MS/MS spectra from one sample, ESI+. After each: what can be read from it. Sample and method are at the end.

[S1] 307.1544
99.0444 0.14 C5H7O2+
111.8590 0.02
113.0600 1.00 C6H9O2+
123.0802 0.03
137.0598 0.08 C8H9O2+
141.0548 0.16 C7H9O3+
151.0759 0.05 C9H11O2+
153.0911 0.02
159.0802 0.05 C11H11O+
167.0748 0.03
173.0956 0.07 C12H13O+
191.1061 0.04 C12H15O2+
201.0912 0.16 C13H13O2+
207.1019 0.09 C12H15O3+
215.1059 0.07
225.0912 0.04
226.9478 0.02
233.1176 0.14 C14H17O3+ (loss of C3H6O2)
243.1006 0.03
255.1755 0.03
275.1283 0.68 C16H19O4+ (loss of CH4O)
289.1415 0.05
289.2316 0.02
290.2126 0.05
Call: Ion formula probably C17H23O5+. RT 5.7 min.

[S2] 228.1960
91.0545 0.04 C7H7+
93.0700 0.13 C7H9+
95.0858 1.00 C7H11+
97.0650 0.07 C6H9O+
97.1015 0.29 C7H13+
105.0699 0.06 C8H9+
107.0855 0.07 C8H11+
109.1014 0.83 C8H13+
111.0804 0.13 C7H11O+
119.0857 0.19 C9H11+
121.1016 0.04 C9H13+
123.0806 0.04 C8H11O+
123.1169 0.13 C9H15+
125.0968 0.05 C8H13O+
133.1014 0.24 C10H13+ (loss of C3H13NO2)
135.1175 0.09 C10H15+ (loss of C3H11NO2)
137.0962 0.13
147.1169 0.13 C11H15+ (loss of C2H11NO2)
149.1320 0.07 C11H17+ (loss of C2H9NO2)
151.1116 0.06 C10H15O+ (loss of C3H11NO)
151.1484 0.12 C11H19+ (loss of C2H7NO2)
159.0074 0.05
163.1481 0.05 C12H19+ (loss of CH7NO2)
175.1483 0.82 C13H19+ (loss of 2 H2O + NH3)
193.1588 0.34 C13H21O+ (loss of H2O + NH3)
210.1851 0.96 C13H24NO+ (loss of H2O)
211.1691 0.09 C13H23O2+ (loss of NH3)
228.1940 0.36 C13H26NO2+ precursor
Call: The ion is C13H26NO2+. Class: Fatty Acyls. RT 5.7 min.

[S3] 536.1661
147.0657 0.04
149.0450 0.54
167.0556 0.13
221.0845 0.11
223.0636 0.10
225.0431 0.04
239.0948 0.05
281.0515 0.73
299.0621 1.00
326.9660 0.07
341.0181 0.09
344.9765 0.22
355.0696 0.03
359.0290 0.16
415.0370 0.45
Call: Not annotated. RT 6.7 min.

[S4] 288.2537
106.0494 1.00 C3H8NO3+
178.0867 0.03
226.1402 0.04
227.1826 0.30
243.2382 0.03
270.2327 0.16
271.2079 0.17
Call: The ion is C16H34NO3+. RT 9.4 min.

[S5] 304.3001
91.0545 0.26 C7H7+
212.2374 0.37 C14H30N+ (loss of C7H8)
304.3003 1.00 C21H38N+ precursor
Call: Benzododecinium, CCCCCCCCCCCC[N+](C)(C)Cc1ccccc1 or a close isomer (C21H38N, [M]+). Class: Benzene and substituted derivatives. RT 12.8 min.
Chance of each structure for C21H38N [M]+: Benzododecinium, CCCCCCCCCCCC[N+](C)(C)Cc1ccccc1 49% | none of these 51%

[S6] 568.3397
104.1073 0.55 C5H14NO+
125.0001 0.03
184.0735 1.00 C5H15NO4P+
550.3295 0.08 C30H49NO6P+ (loss of H2O)
568.3401 0.10 C30H51NO7P+ precursor
Call: Level 3: LPC 22:6 | C30H50NO7P | [M+H]+. The chain is known only by its carbons and double bonds. RT 14.6 min.

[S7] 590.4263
104.1071 0.30
121.0650 0.27 C8H9O+
131.0705 0.06 C6H11O3+
133.0860 1.00
146.9819 0.07
147.0806 0.12 C10H11O+
149.0963 0.07 C10H13O+
163.1120 0.04
165.0912 0.37 C10H13O2+
167.1067 0.03
175.0968 0.03
177.1122 0.22
191.1068 0.05 C12H15O2+
193.1219 0.03
209.1171 0.14 C12H17O3+
211.1326 0.03
221.1380 0.04
235.1343 0.02
247.2057 0.53 C17H27O+
273.2218 0.06 C19H29O+
289.2515 0.03
291.2321 0.85 C19H31O2+
335.2593 0.05
403.2323 0.02
407.2568 0.03
447.2601 0.05 C22H39O9+
531.2480 0.59
573.4022 0.03
Call: The ion is C31H60NO9+. RT 14.8 min.

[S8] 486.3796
100.1123 0.07
112.0254 0.03
120.9181 0.03
121.0650 0.51 C8H9O+
122.0691 0.04
133.0861 0.66
134.0895 0.03
147.0805 0.09 C10H11O+
164.1228 0.03
165.0912 0.56 C10H13O2+
169.8341 0.02
177.1120 0.10
206.0306 0.03
209.1170 0.23 C12H17O3+
218.9019 0.03
219.2512 0.03
227.1267 0.06
230.8895 0.03
247.2055 0.17 C17H27O+
271.1524 0.07
291.2319 0.19
292.2354 0.05
306.2115 0.03
315.1804 1.00 C16H27O6+
392.2242 0.03
441.3220 0.11 C25H45O6+ (loss of C2H7N)
455.3317 0.03
486.3810 0.16 C27H52NO6+ precursor
Call: C27H52NO6+; most likely C27H48O6 as [M+NH4]+. No structure assigned. Class: Benzene and substituted derivatives. RT 15.8 min.

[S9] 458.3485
93.0698 0.03
100.1122 0.10
104.1066 0.03
121.0649 0.90 C8H9O+
133.0861 0.98
147.0804 0.14 C10H11O+
149.0952 0.04
157.0179 0.02
163.1119 0.03
165.0911 1.00 C10H13O2+
167.1058 0.03
177.1123 0.16
184.0735 0.04
191.1066 0.03
209.1171 0.39 C12H17O3+
227.1280 0.09 C12H19O4+
247.2057 0.38 C17H27O+
271.1548 0.09 C14H23O5+
272.9722 0.03
286.2046 0.02
291.2320 0.52
294.0523 0.02
315.1803 0.99 C16H27O6+
390.2070 0.02
412.2100 0.05
441.3191 0.06
441.7179 0.02
Call: The ion is C25H48NO6+. Class: Benzene and substituted derivatives. RT 15.8 min.

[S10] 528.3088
91.0544 0.08 C7H7+
93.0701 0.11 C7H9+
95.0858 0.10 C7H11+
105.0701 0.07 C8H9+
107.0858 0.08 C8H11+
109.1014 0.05 C8H13+
117.0701 0.04
119.0857 0.09 C9H11+
121.1014 0.07 C9H13+
131.0858 0.06 C10H11+
133.1014 0.08 C10H13+
135.1170 0.05 C10H15+
145.1015 0.05 C11H13+
147.1168 0.04 C11H15+
159.1173 0.03
161.1327 0.02
173.1318 0.02
356.2948 0.04
387.2897 1.00 C25H39O3+
Call: Fragments are those of a lysophosphatidylethanolamine. Mass fits LPE 22:5, C27H46NO7P, as [M+H]+. Double-bond position and branching are not determined. RT 15.8 min.

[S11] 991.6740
104.1072 0.54 C5H14NO+
125.0000 0.05 C2H6O4P+
184.0734 1.00 C5H15NO4P+
258.1104 0.03
313.2741 0.04 C19H37O3+
478.3294 0.10 C24H49NO6P+
496.3399 0.20 C24H51NO7P+
Call: The ion is C48H101N2O14P2+. Class: Glycerophospholipids. RT 17.7 min.

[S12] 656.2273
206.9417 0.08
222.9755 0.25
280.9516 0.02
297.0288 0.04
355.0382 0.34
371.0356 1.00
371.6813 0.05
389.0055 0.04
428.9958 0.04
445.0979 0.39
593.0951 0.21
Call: Unassigned. RT 29.5 min.

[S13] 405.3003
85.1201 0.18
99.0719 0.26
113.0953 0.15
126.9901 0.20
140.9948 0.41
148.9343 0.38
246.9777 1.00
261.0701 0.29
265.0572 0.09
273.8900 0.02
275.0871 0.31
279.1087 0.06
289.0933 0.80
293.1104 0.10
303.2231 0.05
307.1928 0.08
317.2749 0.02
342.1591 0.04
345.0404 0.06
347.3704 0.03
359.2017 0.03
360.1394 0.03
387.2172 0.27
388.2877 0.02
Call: Unknown. RT 32.9 min.

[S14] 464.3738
100.1126 0.25
124.9978 0.15
132.8293 0.16
149.0232 1.00 C8H5O3+
160.9137 0.17
264.2679 0.26 C18H34N+
388.7204 0.17
410.3070 0.17
Call: The ion is C28H50NO4+. Class: Benzene and substituted derivatives. RT 36.5 min.

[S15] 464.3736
99.0447 0.24 C5H7O2+
100.1122 0.91
149.0236 1.00 C8H5O3+
163.8696 0.26
171.1382 0.62 C10H19O2+
195.0073 0.22
232.9026 0.22
313.7701 0.24
323.8239 0.21
343.6545 0.22
366.6903 0.23
421.2538 0.22
449.2585 0.23
453.9262 0.25
Call: The ion is C28H50NO4+. Class: Benzene and substituted derivatives. RT 37.7 min.

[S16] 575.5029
91.0544 0.04 C7H7+
93.0700 0.11 C7H9+
95.0858 0.60 C7H11+
97.0651 0.02 C6H9O+
97.1015 0.15 C7H13+
105.0699 0.04 C8H9+
107.0858 0.09 C8H11+
109.1013 0.41 C8H13+
111.1168 0.05 C8H15+
119.0857 0.05 C9H11+
121.1014 0.14 C9H13+
123.1169 0.27 C9H15+
125.1324 0.03 C9H17+
133.1012 0.09 C10H13+
135.1171 0.13 C10H15+
137.1327 0.14 C10H17+
147.1172 0.07 C11H15+
149.1327 0.08 C11H17+
151.1486 0.06 C11H19+
153.1273 0.03 C10H17O+
161.1327 0.09 C12H17+
163.1482 0.07 C12H19+
165.1635 0.03 C12H21+
175.1481 0.07 C13H19+
239.2372 0.12 C16H31O+
245.2264 0.05 C18H29+
263.2369 0.16 C18H31O+
575.5037 1.00 C37H67O4+ precursor
Call: The ion is C37H67O4+. Class: Glycerolipids. RT 40.5 min.

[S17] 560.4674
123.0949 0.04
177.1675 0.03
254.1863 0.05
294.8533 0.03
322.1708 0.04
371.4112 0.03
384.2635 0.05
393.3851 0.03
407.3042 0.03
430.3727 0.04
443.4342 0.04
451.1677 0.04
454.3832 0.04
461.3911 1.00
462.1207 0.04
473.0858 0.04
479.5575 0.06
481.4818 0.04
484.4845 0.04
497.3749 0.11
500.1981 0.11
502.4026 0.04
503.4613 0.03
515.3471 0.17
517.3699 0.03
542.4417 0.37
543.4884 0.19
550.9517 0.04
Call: Unknown. RT 45.9 min.

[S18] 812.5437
91.0545 0.23 C7H7+
93.0701 0.14 C7H9+
95.0858 0.25 C7H11+
97.1015 0.06 C7H13+
105.0701 0.18 C8H9+
107.0858 0.08 C8H11+
109.1015 0.16 C8H13+
117.0702 0.08 C9H9+
119.0857 0.21 C9H11+
120.9664 0.15
121.1015 0.10 C9H13+
123.1171 0.06 C9H15+
125.0001 0.07 C2H6O4P+
129.0702 0.04 C10H9+
131.0858 0.10 C10H11+
133.1014 0.14 C10H13+
135.1171 0.05 C10H15+
143.0855 0.04 C11H11+
145.1014 0.06 C11H13+
147.1171 0.07 C11H15+
161.1329 0.04 C12H17+
184.0735 1.00 C5H15NO4P+
185.0772 0.08
203.1797 0.09 C15H23+
207.9982 0.22
341.3055 0.40 C21H41O3+
354.3020 0.05 C21H40NO3+
627.5386 0.06 C41H71O4+
Call: C44H79NO10P+; most likely C44H78NO10P as [M+H]+. No structure assigned. Class: Glycerophospholipids. RT 48.5 min.

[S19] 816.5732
183.9726 0.19
546.4471 0.15
549.0027 0.04
565.2114 0.02
599.5804 0.02
603.7483 0.02
629.6375 0.09
630.6216 0.06 C42H80NO2+
631.5657 1.00 C41H75O4+
647.5856 0.08
675.5645 0.03
729.3278 0.02
756.5680 0.03
757.5906 0.06
758.5752 0.05
797.9082 0.03
798.6880 0.17
799.5813 0.06
Call: [M+H]+ of PS 38:2, C44H82NO10P (rule-based lipid annotation). Sum composition; the individual chains are not resolved. RT 48.6 min.

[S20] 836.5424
91.0544 0.13 C7H7+
93.0701 0.10 C7H9+
95.0857 0.18 C7H11+
97.1013 0.06 C7H13+
105.0701 0.09 C8H9+
107.0857 0.06 C8H11+
109.1014 0.12 C8H13+
111.1169 0.04 C8H15+
117.0701 0.11 C9H9+
119.0856 0.11 C9H11+
120.9665 0.05
121.1012 0.06 C9H13+
123.1170 0.06 C9H15+
129.0699 0.04 C10H9+
131.0856 0.13 C10H11+
133.1013 0.08 C10H13+
145.1013 0.09 C11H13+
147.1171 0.04 C11H15+
155.0105 0.05 C3H8O5P+
159.1170 0.07 C12H15+
161.1327 0.04 C12H17+
184.0733 0.29 C5H15NO4P+
207.9980 0.19
267.2684 0.06 C18H35O+
341.3052 0.23 C21H41O3+
354.3003 0.04 C21H40NO3+
385.2738 0.07
651.5349 1.00
Call: C46H79NO10P+; most likely C46H78NO10P as [M+H]+. No structure assigned. Class: Glycerophospholipids. RT 49.0 min.

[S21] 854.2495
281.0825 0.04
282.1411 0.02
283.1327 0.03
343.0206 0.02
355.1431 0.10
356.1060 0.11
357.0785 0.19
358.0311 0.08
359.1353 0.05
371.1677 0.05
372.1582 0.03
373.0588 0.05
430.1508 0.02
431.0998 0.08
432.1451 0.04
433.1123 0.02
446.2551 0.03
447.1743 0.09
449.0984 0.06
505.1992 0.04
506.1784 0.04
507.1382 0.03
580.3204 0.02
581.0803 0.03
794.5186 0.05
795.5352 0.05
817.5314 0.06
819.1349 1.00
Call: Not annotated. RT 49.3 min.

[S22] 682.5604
252.2691 0.12 C17H34N+
256.2640 0.02
264.2692 1.00 C18H34N+
282.2798 0.12 C18H36NO+
504.5147 0.04
Call: C40H76NO7+; most likely C40H77NO8 as [M+H-H2O]+. No structure assigned. RT 50.8 min.

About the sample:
Organism or sample type: Mus musculus
Mass spectrometer: LTQ Orbitrap Velos Pro
Study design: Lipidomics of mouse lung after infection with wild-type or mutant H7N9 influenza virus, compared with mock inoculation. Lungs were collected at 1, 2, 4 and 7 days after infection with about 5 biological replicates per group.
Time: 2 days
Material: lung
Method: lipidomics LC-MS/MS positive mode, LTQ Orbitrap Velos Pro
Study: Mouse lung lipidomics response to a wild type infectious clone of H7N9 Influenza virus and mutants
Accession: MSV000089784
